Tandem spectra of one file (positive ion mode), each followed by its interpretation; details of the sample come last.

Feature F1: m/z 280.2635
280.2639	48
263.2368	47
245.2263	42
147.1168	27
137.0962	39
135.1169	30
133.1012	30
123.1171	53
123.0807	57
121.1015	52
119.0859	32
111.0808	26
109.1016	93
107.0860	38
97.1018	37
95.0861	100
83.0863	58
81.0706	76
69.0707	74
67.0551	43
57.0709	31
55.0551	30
The ion is C18H34NO+. Likely class: Fatty Acyls. Eluted at 11.5 min.
Assigned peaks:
  55.0551: C4H7+
  57.0709: C4H9+
  67.0551: C5H7+
  69.0707: C5H9+
  81.0706: C6H9+
  83.0863: C6H11+
  95.0861: C7H11+
  97.1018: C7H13+
  107.0860: C8H11+
  109.1016: C8H13+
  111.0808: C7H11O+
  119.0859: C9H11+
  133.1012: C10H13+
  147.1168: C11H15+
  245.2263: C18H29+ (loss of H2O + NH3)
  263.2368: C18H31O+ (loss of NH3)
  280.2639: C18H34NO+ (precursor)

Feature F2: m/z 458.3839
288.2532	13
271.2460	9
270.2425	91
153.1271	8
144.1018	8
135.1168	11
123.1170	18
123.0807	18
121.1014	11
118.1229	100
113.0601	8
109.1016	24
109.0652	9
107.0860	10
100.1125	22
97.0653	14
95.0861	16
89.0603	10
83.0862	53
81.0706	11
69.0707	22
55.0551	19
C26H52NO5+; most likely C26H51NO5 as [M+H]+. No structure assigned. Eluted at 11.5 min.
Assigned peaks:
  55.0551: C4H7+
  69.0707: C5H9+
  81.0706: C6H9+
  83.0862: C6H11+
  95.0861: C7H11+
  97.0653: C6H9O+
  100.1125: C6H14N+
  107.0860: C8H11+
  109.0652: C7H9O+
  109.1016: C8H13+
  113.0601: C6H9O2+
  118.1229: C6H16NO+
  144.1018: C7H14NO2+
  153.1271: C10H17O+
  270.2425: C16H32NO2+
  288.2532: C16H34NO3+

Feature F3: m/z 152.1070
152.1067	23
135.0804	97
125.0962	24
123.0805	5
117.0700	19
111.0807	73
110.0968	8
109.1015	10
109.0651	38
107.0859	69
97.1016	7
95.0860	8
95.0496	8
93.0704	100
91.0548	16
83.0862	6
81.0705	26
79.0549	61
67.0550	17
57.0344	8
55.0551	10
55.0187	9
The ion is C9H14NO+. Eluted at 11.5 min.
Assigned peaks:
  55.0187: C3H3O+ (loss of C6H11N)
  55.0551: C4H7+ (loss of C5H7NO)
  57.0344: C3H5O+ (loss of C6H9N)
  67.0550: C5H7+ (loss of C4H7NO)
  79.0549: C6H7+ (loss of C3H7NO)
  81.0705: C6H9+ (loss of C3H5NO)
  83.0862: C6H11+ (loss of C3H3NO)
  91.0548: C7H7+ (loss of C2H7NO)
  93.0704: C7H9+ (loss of C2H5NO)
  95.0496: C6H7O+ (loss of C3H7N)
  95.0860: C7H11+ (loss of C2H3NO)
  97.1016: C7H13+ (loss of C2HNO)
  107.0859: C8H11+ (loss of CH3NO)
  109.0651: C7H9O+ (loss of C2H5N)
  109.1015: C8H13+ (loss of HNCO)
  110.0968: C7H12N+ (loss of C2H2O)
  111.0807: C7H11O+ (loss of C2H3N)
  117.0700: C9H9+ (loss of H2O + NH3)
  135.0804: C9H11O+ (loss of NH3)
  152.1067: C9H14NO+ (precursor)

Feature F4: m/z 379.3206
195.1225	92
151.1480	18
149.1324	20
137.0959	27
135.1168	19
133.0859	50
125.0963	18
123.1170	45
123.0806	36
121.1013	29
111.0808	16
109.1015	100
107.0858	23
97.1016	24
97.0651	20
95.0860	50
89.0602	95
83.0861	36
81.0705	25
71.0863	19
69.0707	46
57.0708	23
The ion is C24H43O3+. This ion alone may not settle the call. Eluted at 11.6 min.
Assigned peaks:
  57.0708: C4H9+
  69.0707: C5H9+
  71.0863: C5H11+
  81.0705: C6H9+
  83.0861: C6H11+
  95.0860: C7H11+
  97.0651: C6H9O+
  97.1016: C7H13+
  107.0858: C8H11+
  109.1015: C8H13+
  111.0808: C7H11O+
  149.1324: C11H17+
  151.1480: C11H19+

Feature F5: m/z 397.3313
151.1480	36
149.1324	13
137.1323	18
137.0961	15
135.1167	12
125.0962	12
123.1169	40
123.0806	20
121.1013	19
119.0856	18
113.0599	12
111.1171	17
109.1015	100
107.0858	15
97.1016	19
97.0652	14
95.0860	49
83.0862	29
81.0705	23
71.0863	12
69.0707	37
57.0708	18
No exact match. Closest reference: FA 22:1 ([M+H]+ 339.3258), shifted by +58.0055 (+C2H2O2). (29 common, 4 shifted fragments) That gives C24H44O4 ([M+H]+). The scaffold is a hypothesis. Eluted at 11.6 min.
Assigned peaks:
  57.0708: C4H9+
  69.0707: C5H9+
  71.0863: C5H11+
  81.0705: C6H9+
  83.0862: C6H11+
  95.0860: C7H11+
  97.0652: C6H9O+
  97.1016: C7H13+
  107.0858: C8H11+
  109.1015: C8H13+
  111.1171: C8H15+
  113.0599: C6H9O2+
  137.1323: C10H17+
  149.1324: C11H17+
  151.1480: C11H19+

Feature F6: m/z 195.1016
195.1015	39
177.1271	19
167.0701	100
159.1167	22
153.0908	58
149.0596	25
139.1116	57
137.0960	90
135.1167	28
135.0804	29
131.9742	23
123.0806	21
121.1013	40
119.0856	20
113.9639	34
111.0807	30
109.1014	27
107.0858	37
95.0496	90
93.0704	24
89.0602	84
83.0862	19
C11H15O3+; most likely C11H14O3 as [M+H]+. No structure assigned. Eluted at 11.6 min.
Assigned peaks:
  83.0862: C6H11+
  93.0704: C7H9+
  95.0496: C6H7O+
  107.0858: C8H11+ (loss of C3H4O3)
  109.1014: C8H13+ (loss of C3H2O3)
  111.0807: C7H11O+ (loss of C4H4O2)
  119.0856: C9H11+ (loss of C2H4O3)
  135.0804: C9H11O+ (loss of C2H4O2)
  139.1116: C9H15O+ (loss of C2O2)
  149.0596: C9H9O2+ (loss of C2H6O)
  153.0908: C9H13O2+ (loss of C2H2O)
  167.0701: C9H11O3+ (loss of C2H4)
  195.1015: C11H15O3+ (precursor)

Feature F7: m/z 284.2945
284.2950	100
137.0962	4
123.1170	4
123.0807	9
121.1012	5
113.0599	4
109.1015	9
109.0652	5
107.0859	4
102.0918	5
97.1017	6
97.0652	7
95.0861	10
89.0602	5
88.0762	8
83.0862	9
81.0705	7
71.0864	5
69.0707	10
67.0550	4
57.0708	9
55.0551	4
C18H38NO+; most likely C18H37NO as [M+H]+. No structure assigned. Eluted at 11.7 min.
Assigned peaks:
  55.0551: C4H7+
  57.0708: C4H9+
  67.0550: C5H7+
  69.0707: C5H9+
  71.0864: C5H11+
  81.0705: C6H9+
  83.0862: C6H11+
  88.0762: C4H10NO+
  95.0861: C7H11+
  97.0652: C6H9O+
  97.1017: C7H13+
  102.0918: C5H12NO+
  107.0859: C8H11+
  109.1015: C8H13+
  284.2950: C18H38NO+ (precursor)

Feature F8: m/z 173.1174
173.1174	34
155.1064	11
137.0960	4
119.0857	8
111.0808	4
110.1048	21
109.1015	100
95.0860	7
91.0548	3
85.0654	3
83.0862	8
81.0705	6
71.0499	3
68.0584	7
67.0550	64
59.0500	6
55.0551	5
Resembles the [M+H]+ spectrum of FA 9:2 (m/z 155.1067); the precursor differs by +H2O. (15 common, 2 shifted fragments) That gives C9H17O3+. Probably water added: a hydrated form, or a less dehydrated ion of the same compound; the site is not known. The scaffold is a hypothesis. Eluted at 11.7 min.
Assigned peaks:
  55.0551: C4H7+
  59.0500: C3H7O+
  67.0550: C5H7+
  71.0499: C4H7O+
  81.0705: C6H9+ (loss of C3H8O3)
  83.0862: C6H11+ (loss of C3H6O3)
  85.0654: C5H9O+ (loss of C4H8O2)
  91.0548: C7H7+ (loss of C2H10O3)
  95.0860: C7H11+ (loss of C2H6O3)
  109.1015: C8H13+ (loss of CH2O2 + H2O)
  111.0808: C7H11O+ (loss of C2H6O2)
  119.0857: C9H11+ (loss of 3 H2O)
  155.1064: C9H15O2+ (loss of H2O)
  173.1174: C9H17O3+ (precursor)

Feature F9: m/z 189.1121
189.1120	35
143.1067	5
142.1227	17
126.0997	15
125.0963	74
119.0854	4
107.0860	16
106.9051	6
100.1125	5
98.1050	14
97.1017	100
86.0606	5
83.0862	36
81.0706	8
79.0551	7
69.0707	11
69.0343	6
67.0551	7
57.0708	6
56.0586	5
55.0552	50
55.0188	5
C9H17O4+; most likely C9H16O4 as [M+H]+. No structure assigned. Eluted at 11.7 min.
Assigned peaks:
  55.0188: C3H3O+
  55.0552: C4H7+
  57.0708: C4H9+
  67.0551: C5H7+
  69.0343: C4H5O+
  69.0707: C5H9+
  79.0551: C6H7+
  81.0706: C6H9+
  83.0862: C6H11+
  97.1017: C7H13+ (loss of C2H4O4)
  107.0860: C8H11+ (loss of CH6O4)
  143.1067: C8H15O2+ (loss of CH2O2)
  189.1120: C9H17O4+ (precursor)
Candidates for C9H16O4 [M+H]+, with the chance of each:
  Azelaic acid, O=C(O)CCCCCCCC(=O)O (0.50)
  3-ethylheptanedioic acid, CCC(CCCC(=O)O)CC(=O)O (0.03)
  3,4-dimethylheptanedioic acid, CC(CCC(=O)O)C(C)CC(=O)O (0.03)
  something else (0.44)

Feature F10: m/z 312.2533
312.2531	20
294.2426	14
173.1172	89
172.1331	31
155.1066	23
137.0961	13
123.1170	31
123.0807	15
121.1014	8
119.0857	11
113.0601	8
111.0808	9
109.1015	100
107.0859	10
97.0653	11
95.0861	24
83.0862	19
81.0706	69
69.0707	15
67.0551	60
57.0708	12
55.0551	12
The ion is C18H34NO3+. Eluted at 11.7 min.
Assigned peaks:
  55.0551: C4H7+
  57.0708: C4H9+
  67.0551: C5H7+
  69.0707: C5H9+
  81.0706: C6H9+
  83.0862: C6H11+
  95.0861: C7H11+
  97.0653: C6H9O+
  107.0859: C8H11+
  109.1015: C8H13+
  111.0808: C7H11O+
  113.0601: C6H9O2+
  119.0857: C9H11+
  155.1066: C9H15O2+
  172.1331: C9H18NO2+
  173.1172: C9H17O3+
  294.2426: C18H32NO2+ (loss of H2O)
  312.2531: C18H34NO3+ (precursor)

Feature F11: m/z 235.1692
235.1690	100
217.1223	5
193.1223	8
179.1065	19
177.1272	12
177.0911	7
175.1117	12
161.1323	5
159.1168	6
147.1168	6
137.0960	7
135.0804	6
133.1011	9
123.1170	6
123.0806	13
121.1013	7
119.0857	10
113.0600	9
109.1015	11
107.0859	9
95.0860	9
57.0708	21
C15H23O2+; most likely C15H22O2 as [M+H]+. No structure assigned. Eluted at 11.7 min.
Assigned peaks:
  57.0708: C4H9+
  95.0860: C7H11+
  107.0859: C8H11+
  109.1015: C8H13+
  113.0600: C6H9O2+
  119.0857: C9H11+
  133.1011: C10H13+
  135.0804: C9H11O+
  147.1168: C11H15+ (loss of C4H8O2)
  159.1168: C12H15+ (loss of C3H8O2)
  161.1323: C12H17+ (loss of C3H6O2)
  175.1117: C12H15O+ (loss of C3H8O)
  177.0911: C11H13O2+ (loss of C4H10)
  177.1272: C12H17O+ (loss of C3H6O)
  179.1065: C11H15O2+ (loss of C4H8)
  193.1223: C12H17O2+ (loss of C3H6)
  235.1690: C15H23O2+ (precursor)
Candidates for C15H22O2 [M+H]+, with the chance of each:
  3,5-Ditert-butyl-4-hydroxybenzaldehyde, CC(C)(C)c1cc(C=O)cc(C(C)(C)C)c1O (0.09)
  3,5-Di-tert-butylsalicylaldehyde, CC(C)(C)c1cc(C=O)c(O)c(C(C)(C)C)c1 (0.05)
  something else (0.86)

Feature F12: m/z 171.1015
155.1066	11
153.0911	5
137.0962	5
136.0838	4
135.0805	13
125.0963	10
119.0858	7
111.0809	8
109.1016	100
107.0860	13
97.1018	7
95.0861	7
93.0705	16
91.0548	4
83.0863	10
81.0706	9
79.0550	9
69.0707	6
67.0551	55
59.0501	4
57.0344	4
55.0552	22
Level 3: related to FA 9:2, with +O (+15.9949 Da). 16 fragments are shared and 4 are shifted. Formula C9H14O3, [M+H]+. Probably an extra oxygen (hydroxylated or oxidized form); the site is not known. The scaffold is a hypothesis. Eluted at 11.8 min.
Assigned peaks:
  55.0552: C4H7+
  57.0344: C3H5O+
  59.0501: C3H7O+
  67.0551: C5H7+
  69.0707: C5H9+
  79.0550: C6H7+ (loss of C3H8O3)
  81.0706: C6H9+ (loss of C3H6O3)
  83.0863: C6H11+ (loss of C3H4O3)
  91.0548: C7H7+ (loss of C2H8O3)
  93.0705: C7H9+ (loss of C2H6O3)
  95.0861: C7H11+ (loss of C2H4O3)
  107.0860: C8H11+ (loss of CH2O2 + H2O)
  109.1016: C8H13+ (loss of CH2O3)
  111.0809: C7H11O+ (loss of C2H4O2)
  135.0805: C9H11O+ (loss of 2 H2O)
  153.0911: C9H13O2+ (loss of H2O)

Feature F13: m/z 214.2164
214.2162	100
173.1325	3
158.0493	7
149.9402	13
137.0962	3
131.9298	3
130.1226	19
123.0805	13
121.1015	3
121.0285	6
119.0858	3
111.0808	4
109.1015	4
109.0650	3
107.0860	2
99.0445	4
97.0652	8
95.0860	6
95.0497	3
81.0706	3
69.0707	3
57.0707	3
C13H28NO+; most likely C13H27NO as [M+H]+. No structure assigned. Eluted at 11.9 min.
Assigned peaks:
  57.0707: C4H9+
  69.0707: C5H9+
  81.0706: C6H9+
  95.0860: C7H11+
  97.0652: C6H9O+
  107.0860: C8H11+
  109.1015: C8H13+
  111.0808: C7H11O+
  130.1226: C7H16NO+ (loss of C6H12)
  214.2162: C13H28NO+ (precursor)

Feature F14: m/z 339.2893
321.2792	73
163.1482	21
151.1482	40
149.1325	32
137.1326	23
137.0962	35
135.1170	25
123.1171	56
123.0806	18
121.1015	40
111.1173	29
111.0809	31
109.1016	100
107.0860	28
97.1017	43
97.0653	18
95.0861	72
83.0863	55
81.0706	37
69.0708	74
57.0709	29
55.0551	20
The ion is C21H39O3+. Eluted at 11.9 min.
Assigned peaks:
  55.0551: C4H7+
  57.0709: C4H9+
  69.0708: C5H9+
  81.0706: C6H9+
  83.0863: C6H11+
  95.0861: C7H11+
  97.0653: C6H9O+
  97.1017: C7H13+
  107.0860: C8H11+
  109.1016: C8H13+
  111.0809: C7H11O+
  111.1173: C8H15+
  137.1326: C10H17+
  149.1325: C11H17+
  151.1482: C11H19+
  163.1482: C12H19+
  321.2792: C21H37O2+ (loss of H2O)

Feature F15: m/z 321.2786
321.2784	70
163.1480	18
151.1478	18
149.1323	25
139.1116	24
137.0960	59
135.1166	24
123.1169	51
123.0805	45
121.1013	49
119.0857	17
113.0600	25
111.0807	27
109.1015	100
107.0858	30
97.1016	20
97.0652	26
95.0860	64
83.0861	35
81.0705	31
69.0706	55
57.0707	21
The ion is C21H37O2+. Eluted at 11.9 min.
Assigned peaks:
  57.0707: C4H9+
  69.0706: C5H9+
  81.0705: C6H9+
  83.0861: C6H11+
  95.0860: C7H11+
  97.0652: C6H9O+
  97.1016: C7H13+
  107.0858: C8H11+
  109.1015: C8H13+
  111.0807: C7H11O+
  113.0600: C6H9O2+
  119.0857: C9H11+
  139.1116: C9H15O+
  149.1323: C11H17+
  151.1478: C11H19+
  163.1480: C12H19+
  321.2784: C21H37O2+ (precursor)

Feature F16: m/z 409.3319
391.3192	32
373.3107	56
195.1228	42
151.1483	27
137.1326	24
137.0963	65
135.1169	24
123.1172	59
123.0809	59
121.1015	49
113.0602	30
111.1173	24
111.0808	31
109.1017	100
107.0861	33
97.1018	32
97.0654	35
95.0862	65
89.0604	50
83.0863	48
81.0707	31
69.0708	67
The ion is C25H45O4+. Eluted at 12.0 min.
Assigned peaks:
  69.0708: C5H9+
  81.0707: C6H9+
  83.0863: C6H11+
  95.0862: C7H11+
  97.0654: C6H9O+
  97.1018: C7H13+
  107.0861: C8H11+
  109.1017: C8H13+
  111.0808: C7H11O+
  111.1173: C8H15+
  113.0602: C6H9O2+
  137.1326: C10H17+
  151.1483: C11H19+
  373.3107: C25H41O2+ (loss of 2 H2O)
  391.3192: C25H43O3+ (loss of H2O)

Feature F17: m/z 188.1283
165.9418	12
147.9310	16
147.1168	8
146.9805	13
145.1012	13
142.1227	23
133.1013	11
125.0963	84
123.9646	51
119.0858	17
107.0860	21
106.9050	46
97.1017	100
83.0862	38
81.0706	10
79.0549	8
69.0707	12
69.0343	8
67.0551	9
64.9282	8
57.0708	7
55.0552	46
The ion is C9H18NO3+. Eluted at 12.2 min.
Assigned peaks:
  55.0552: C4H7+
  57.0708: C4H9+
  67.0551: C5H7+
  69.0343: C4H5O+
  69.0707: C5H9+
  79.0549: C6H7+
  81.0706: C6H9+
  83.0862: C6H11+
  97.1017: C7H13+ (loss of C2H5NO3)
  107.0860: C8H11+ (loss of CH7NO3)

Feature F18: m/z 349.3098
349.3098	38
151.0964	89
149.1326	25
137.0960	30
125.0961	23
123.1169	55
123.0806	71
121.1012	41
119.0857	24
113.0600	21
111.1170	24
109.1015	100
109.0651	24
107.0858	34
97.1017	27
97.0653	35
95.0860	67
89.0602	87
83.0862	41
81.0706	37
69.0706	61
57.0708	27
The ion is C23H41O2+. Eluted at 12.4 min.
Assigned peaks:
  57.0708: C4H9+
  69.0706: C5H9+
  81.0706: C6H9+
  83.0862: C6H11+
  95.0860: C7H11+
  97.0653: C6H9O+
  97.1017: C7H13+
  107.0858: C8H11+
  109.0651: C7H9O+
  109.1015: C8H13+
  111.1170: C8H15+
  113.0600: C6H9O2+
  119.0857: C9H11+
  149.1326: C11H17+
  349.3098: C23H41O2+ (precursor)

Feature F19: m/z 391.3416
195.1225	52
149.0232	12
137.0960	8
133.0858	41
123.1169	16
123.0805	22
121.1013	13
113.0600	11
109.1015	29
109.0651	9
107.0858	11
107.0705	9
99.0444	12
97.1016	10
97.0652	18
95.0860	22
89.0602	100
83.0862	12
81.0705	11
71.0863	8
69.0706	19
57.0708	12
C22H47O5+; most likely C22H46O5 as [M+H]+. No structure assigned. Eluted at 12.4 min.
Assigned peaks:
  57.0708: C4H9+
  69.0706: C5H9+
  71.0863: C5H11+
  81.0705: C6H9+
  83.0862: C6H11+
  95.0860: C7H11+
  97.0652: C6H9O+
  97.1016: C7H13+
  99.0444: C5H7O2+
  107.0705: C4H11O3+
  107.0858: C8H11+
  109.0651: C7H9O+
  109.1015: C8H13+
  113.0600: C6H9O2+
  195.1225: C8H19O5+
Candidates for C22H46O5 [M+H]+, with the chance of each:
  2-[2-[2-(2-tetradecoxyethoxy)ethoxy]ethoxy]ethanol, CCCCCCCCCCCCCCOCCOCCOCCOCCO (0.27)
  something else (0.73)

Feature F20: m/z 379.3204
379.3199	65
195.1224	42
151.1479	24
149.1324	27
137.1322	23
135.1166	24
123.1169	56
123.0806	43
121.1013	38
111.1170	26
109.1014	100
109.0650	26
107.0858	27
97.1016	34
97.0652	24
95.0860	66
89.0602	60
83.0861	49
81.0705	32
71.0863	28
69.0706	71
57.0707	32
Best ion formula, uncertain: C24H43O3+. Eluted at 12.6 min.
Assigned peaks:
  57.0707: C4H9+
  69.0706: C5H9+
  71.0863: C5H11+
  81.0705: C6H9+
  83.0861: C6H11+
  95.0860: C7H11+
  97.0652: C6H9O+
  97.1016: C7H13+
  107.0858: C8H11+
  109.0650: C7H9O+
  109.1014: C8H13+
  111.1170: C8H15+
  137.1322: C10H17+
  149.1324: C11H17+
  151.1479: C11H19+
  379.3199: C24H43O3+ (precursor)

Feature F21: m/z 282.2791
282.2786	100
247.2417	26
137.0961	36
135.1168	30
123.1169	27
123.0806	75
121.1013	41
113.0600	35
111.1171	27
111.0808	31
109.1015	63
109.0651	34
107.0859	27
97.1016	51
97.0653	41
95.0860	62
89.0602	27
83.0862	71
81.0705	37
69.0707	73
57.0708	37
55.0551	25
The ion is C18H36NO+. May be an in-source fragment. Eluted at 13.2 min.
Assigned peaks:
  55.0551: C4H7+
  57.0708: C4H9+
  69.0707: C5H9+
  81.0705: C6H9+
  83.0862: C6H11+
  95.0860: C7H11+
  97.0653: C6H9O+
  97.1016: C7H13+
  107.0859: C8H11+
  109.0651: C7H9O+
  109.1015: C8H13+
  111.0808: C7H11O+
  111.1171: C8H15+
  247.2417: C18H31+ (loss of H2O + NH3)
  282.2786: C18H36NO+ (precursor)

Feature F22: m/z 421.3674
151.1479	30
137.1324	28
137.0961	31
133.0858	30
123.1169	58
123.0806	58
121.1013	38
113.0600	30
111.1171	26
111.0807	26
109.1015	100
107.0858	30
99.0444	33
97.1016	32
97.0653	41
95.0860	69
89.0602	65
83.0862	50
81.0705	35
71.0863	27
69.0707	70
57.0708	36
C27H49O3+; most likely C27H48O3 as [M+H]+. No structure assigned. Eluted at 13.2 min.
Assigned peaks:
  57.0708: C4H9+
  69.0707: C5H9+
  71.0863: C5H11+
  81.0705: C6H9+
  83.0862: C6H11+
  95.0860: C7H11+
  97.0653: C6H9O+
  97.1016: C7H13+
  99.0444: C5H7O2+
  107.0858: C8H11+
  109.1015: C8H13+
  111.0807: C7H11O+
  111.1171: C8H15+
  113.0600: C6H9O2+
  137.1324: C10H17+
  151.1479: C11H19+

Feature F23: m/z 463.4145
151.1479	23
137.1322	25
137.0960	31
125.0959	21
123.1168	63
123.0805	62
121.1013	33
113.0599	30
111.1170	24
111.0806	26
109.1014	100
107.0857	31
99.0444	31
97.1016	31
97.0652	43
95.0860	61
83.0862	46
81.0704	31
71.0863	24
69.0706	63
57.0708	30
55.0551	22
Best ion formula, uncertain: C30H55O3+. Eluted at 13.3 min.
Assigned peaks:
  55.0551: C4H7+
  57.0708: C4H9+
  69.0706: C5H9+
  71.0863: C5H11+
  81.0704: C6H9+
  83.0862: C6H11+
  95.0860: C7H11+
  97.0652: C6H9O+
  97.1016: C7H13+
  99.0444: C5H7O2+
  107.0857: C8H11+
  109.1014: C8H13+
  111.0806: C7H11O+
  111.1170: C8H15+
  113.0599: C6H9O2+
  137.1322: C10H17+
  151.1479: C11H19+

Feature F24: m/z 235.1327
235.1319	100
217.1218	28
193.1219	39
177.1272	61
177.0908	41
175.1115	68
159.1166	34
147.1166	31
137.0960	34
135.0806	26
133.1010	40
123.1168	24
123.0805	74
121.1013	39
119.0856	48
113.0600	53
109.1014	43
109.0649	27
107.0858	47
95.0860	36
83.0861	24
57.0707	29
The ion is C14H19O3+. Eluted at 13.6 min.
Assigned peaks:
  57.0707: C4H9+
  83.0861: C6H11+
  95.0860: C7H11+
  107.0858: C8H11+
  109.0649: C7H9O+
  109.1014: C8H13+
  113.0600: C6H9O2+
  119.0856: C9H11+
  133.1010: C10H13+
  135.0806: C9H11O+
  147.1166: C11H15+ (loss of C3H4O3)
  159.1166: C12H15+ (loss of C2H4O3)
  175.1115: C12H15O+ (loss of C2H4O2)
  177.0908: C11H13O2+ (loss of C3H6O)
  177.1272: C12H17O+ (loss of C2H2O2)
  193.1219: C12H17O2+ (loss of C2H2O)
  217.1218: C14H17O2+ (loss of H2O)
  235.1319: C14H19O3+ (precursor)

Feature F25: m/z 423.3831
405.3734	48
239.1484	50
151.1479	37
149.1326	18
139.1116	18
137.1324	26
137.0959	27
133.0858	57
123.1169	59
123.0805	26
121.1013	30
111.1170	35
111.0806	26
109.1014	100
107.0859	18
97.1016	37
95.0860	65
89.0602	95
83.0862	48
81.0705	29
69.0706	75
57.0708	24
C27H51O3+; most likely C27H50O3 as [M+H]+. No structure assigned. Eluted at 13.6 min.
Assigned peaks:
  57.0708: C4H9+
  69.0706: C5H9+
  81.0705: C6H9+
  83.0862: C6H11+
  95.0860: C7H11+
  97.1016: C7H13+
  107.0859: C8H11+
  109.1014: C8H13+
  111.0806: C7H11O+
  111.1170: C8H15+
  137.1324: C10H17+
  139.1116: C9H15O+
  149.1326: C11H17+
  151.1479: C11H19+
  405.3734: C27H49O2+ (loss of H2O)

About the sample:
Instrument: Q Exactive
Run type: blank
Method: Pos mode, MS2
Study: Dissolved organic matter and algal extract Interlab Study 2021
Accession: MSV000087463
